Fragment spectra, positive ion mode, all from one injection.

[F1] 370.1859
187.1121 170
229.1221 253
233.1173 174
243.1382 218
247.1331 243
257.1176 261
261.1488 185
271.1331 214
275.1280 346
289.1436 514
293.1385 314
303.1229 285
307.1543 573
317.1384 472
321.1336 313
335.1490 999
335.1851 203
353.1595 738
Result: Ion C18H28NO7+, likely [M+NH4]+ of C18H24O7; structure open. (p = 0.97). tR 380 s.

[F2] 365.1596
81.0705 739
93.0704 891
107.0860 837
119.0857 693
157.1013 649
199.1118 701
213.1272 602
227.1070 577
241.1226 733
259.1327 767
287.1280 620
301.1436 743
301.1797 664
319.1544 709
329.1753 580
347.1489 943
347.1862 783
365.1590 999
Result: The ion is C19H25O7+. (p = 0.99). tR 390 s.

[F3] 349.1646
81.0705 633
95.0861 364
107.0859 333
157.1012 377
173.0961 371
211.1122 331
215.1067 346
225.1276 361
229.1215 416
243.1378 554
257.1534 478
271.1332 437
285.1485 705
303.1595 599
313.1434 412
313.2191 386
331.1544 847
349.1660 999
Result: The ion is C19H25O6+. (p = 1.00). tR 384 s.

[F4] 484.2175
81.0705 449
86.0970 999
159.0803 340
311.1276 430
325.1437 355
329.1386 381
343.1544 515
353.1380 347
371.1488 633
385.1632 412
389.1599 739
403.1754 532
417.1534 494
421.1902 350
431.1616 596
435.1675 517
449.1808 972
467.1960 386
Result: The ion is C23H34NO10+. (p = 1.00). tR 386 s.

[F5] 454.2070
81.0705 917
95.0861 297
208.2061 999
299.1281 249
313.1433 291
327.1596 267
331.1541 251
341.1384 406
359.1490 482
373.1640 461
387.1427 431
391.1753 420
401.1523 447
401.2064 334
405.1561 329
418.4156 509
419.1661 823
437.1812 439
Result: The ion is C22H32NO9+. (p = 1.00). tR 393 s.

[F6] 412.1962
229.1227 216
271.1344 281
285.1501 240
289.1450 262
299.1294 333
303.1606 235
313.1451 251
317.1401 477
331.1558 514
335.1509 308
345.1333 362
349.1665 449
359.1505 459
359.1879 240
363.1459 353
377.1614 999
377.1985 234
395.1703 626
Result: Ion C20H30NO8+, likely [M+NH4]+ of C20H26O8; structure open. (p = 0.95). tR 394 s.

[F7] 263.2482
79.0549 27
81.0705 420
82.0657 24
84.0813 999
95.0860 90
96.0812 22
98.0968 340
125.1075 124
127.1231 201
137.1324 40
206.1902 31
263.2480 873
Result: The ion is C17H31N2+. (p = 0.99). tR 392 s.

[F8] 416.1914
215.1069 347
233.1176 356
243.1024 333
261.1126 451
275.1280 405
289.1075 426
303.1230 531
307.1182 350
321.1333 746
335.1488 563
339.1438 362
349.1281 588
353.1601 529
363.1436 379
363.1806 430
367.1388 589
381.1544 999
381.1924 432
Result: Ion C19H30NO9+, likely [M+NH4]+ of C19H26O9; structure open. (p = 0.97). tR 394 s.

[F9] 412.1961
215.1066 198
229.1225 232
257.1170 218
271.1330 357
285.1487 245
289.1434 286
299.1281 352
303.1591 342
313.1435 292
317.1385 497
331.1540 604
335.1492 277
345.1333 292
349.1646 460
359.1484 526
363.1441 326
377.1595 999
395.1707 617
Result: Ion C20H30NO8+, likely [M+NH4]+ of C20H26O8; structure open. (p = 0.96). tR 382 s.

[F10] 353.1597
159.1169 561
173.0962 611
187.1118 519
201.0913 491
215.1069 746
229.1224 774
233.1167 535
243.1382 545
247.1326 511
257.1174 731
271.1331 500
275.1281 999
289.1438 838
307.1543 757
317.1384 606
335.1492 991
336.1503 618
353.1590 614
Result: The ion is C18H25O7+. (p = 1.00). tR 381 s.

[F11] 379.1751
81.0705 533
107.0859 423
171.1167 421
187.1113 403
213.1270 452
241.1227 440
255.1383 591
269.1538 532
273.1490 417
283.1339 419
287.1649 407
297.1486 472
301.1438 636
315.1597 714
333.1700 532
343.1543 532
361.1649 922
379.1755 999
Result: The ion is C20H27O7+. (p = 1.00). tR 385 s.

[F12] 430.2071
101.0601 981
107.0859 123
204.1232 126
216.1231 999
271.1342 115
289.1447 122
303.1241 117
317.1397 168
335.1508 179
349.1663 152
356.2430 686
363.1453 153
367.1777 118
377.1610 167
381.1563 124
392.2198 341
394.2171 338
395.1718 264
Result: The ion is C20H32NO9+. (p = 0.96). tR 384 s.

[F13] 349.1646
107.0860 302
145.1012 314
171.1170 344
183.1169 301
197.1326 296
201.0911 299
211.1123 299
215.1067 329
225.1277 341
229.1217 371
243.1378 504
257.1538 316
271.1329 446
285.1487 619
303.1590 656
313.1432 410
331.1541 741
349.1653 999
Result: The ion is C19H25O6+. (p = 1.00). tR 392 s.

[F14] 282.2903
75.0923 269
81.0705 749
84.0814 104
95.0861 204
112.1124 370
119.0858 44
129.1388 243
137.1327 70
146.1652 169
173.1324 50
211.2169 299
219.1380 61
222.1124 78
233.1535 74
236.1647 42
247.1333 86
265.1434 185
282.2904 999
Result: Ion C17H36N3+, likely [M+H]+ of C17H35N3; structure open. (p = 0.95). tR 391 s.
Possible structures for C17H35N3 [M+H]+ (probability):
CC(C)=CCCC(C)=CCNCCCNCCCCN (in silico) 0.08
CC(C)=CCCC(C)=CCNCCCCNCCCN (in silico) 0.06
other 0.86

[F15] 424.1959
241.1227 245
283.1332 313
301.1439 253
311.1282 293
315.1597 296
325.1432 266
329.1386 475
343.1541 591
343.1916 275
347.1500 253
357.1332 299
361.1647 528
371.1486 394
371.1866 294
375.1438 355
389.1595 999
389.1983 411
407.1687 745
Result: Ion C21H30NO8+, likely [M+NH4]+ of C21H26O8; structure open. (p = 0.94). tR 390 s.

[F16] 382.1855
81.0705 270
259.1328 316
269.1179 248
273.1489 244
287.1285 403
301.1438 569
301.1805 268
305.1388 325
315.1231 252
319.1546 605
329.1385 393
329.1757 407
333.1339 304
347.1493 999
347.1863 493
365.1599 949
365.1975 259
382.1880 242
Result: Ion C19H28NO7+, likely [M+NH4]+ of C19H24O7; structure open. (p = 0.93). tR 393 s.

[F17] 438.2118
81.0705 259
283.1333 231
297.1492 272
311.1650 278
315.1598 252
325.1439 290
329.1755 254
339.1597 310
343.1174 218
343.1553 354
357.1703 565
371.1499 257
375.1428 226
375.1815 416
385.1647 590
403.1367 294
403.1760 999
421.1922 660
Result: The ion is C22H32NO8+. (p = 0.99). tR 381 s.

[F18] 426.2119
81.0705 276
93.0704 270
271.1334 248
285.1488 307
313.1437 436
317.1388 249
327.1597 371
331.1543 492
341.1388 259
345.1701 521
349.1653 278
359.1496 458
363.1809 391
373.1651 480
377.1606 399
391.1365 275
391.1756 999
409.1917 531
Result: Ion C21H32NO8+, likely [M+NH4]+ of C21H28O8; structure open. (p = 0.96). tR 395 s.

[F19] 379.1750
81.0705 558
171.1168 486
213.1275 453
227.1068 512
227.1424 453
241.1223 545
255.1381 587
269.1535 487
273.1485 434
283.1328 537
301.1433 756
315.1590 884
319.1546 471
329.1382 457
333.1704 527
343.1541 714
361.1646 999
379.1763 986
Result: The ion is C20H27O7+. (p = 1.00). tR 396 s.

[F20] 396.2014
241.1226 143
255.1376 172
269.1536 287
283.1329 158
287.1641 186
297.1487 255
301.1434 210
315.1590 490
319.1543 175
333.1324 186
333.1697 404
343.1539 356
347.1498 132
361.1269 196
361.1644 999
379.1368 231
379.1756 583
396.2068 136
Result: Ion C20H30NO7+, likely [M+NH4]+ of C20H26O7; structure open. (p = 0.98). tR 385 s.

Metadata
Source given for the study: environmental samples
Instrument: Q Exactive
Preparation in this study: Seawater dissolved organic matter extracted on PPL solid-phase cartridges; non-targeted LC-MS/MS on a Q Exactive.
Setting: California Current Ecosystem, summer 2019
Extract: PPL solid-phase extraction
Material: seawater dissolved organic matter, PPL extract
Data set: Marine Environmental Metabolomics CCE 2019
